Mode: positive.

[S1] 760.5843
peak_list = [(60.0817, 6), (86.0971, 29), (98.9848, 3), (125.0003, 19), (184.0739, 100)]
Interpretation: Fragments are those of a phosphatidylcholine. Mass fits PC 34:1, C42H82NO8P, as [M+H]+. Sum composition; the individual chains are not resolved. RT 4.3 min.

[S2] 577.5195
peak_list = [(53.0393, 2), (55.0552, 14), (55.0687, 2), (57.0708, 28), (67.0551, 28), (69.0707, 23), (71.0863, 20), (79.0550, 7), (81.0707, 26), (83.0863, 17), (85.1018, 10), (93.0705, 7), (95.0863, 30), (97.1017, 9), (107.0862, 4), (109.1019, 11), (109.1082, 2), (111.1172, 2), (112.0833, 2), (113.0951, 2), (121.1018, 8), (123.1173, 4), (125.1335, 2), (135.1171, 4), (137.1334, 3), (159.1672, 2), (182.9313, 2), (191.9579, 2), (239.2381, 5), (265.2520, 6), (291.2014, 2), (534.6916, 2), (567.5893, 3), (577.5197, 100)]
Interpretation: Composition C37H69O4+; not identified further. Likely class: Glycerolipids. Estimated probability 1.00. RT 4.3 min.

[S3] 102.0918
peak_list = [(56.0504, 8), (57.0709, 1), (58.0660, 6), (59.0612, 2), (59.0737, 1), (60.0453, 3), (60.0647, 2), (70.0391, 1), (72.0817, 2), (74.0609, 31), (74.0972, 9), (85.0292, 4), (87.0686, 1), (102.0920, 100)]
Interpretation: Composition C5H12NO+; not identified further. Estimated probability 1.00. RT 4.3 min.

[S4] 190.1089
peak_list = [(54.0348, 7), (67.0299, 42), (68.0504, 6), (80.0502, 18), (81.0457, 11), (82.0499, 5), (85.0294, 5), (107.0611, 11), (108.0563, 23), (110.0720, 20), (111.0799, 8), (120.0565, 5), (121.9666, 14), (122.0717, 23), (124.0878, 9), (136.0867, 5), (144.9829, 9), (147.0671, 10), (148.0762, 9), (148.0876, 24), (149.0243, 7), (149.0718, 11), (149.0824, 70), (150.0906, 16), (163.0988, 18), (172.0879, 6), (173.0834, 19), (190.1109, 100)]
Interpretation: Composition C9H12N5+; not identified further. Estimated probability 0.99. RT 4.3 min.

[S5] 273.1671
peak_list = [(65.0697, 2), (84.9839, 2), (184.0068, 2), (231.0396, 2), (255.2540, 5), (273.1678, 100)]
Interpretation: No annotation. RT 4.3 min.

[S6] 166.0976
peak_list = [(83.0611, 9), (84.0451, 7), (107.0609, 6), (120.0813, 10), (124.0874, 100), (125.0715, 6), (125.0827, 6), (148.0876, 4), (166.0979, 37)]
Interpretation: Ion C8H12N3O+, likely [M+H]+ of C8H11N3O; structure open. Estimated probability 0.85. RT 4.4 min.

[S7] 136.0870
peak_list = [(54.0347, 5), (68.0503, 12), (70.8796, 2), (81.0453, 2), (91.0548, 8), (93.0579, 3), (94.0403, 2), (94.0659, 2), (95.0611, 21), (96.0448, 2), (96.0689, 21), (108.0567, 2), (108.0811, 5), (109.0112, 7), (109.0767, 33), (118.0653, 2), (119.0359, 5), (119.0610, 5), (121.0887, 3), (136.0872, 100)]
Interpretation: Composition C7H10N3+; not identified further. Estimated probability 1.00. RT 4.4 min.

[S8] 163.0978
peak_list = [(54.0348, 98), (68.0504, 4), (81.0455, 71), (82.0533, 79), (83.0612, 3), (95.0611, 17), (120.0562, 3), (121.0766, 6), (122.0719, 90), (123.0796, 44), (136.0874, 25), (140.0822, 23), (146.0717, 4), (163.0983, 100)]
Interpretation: Composition C8H11N4+; not identified further. Estimated probability 1.00. RT 4.4 min.

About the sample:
Mass spectrometer: Q Exactive Plus
Run details: run type: blank; method: C8 reverse phase, positive polarity, ddMS2, Q Exactive Plus
Dataset: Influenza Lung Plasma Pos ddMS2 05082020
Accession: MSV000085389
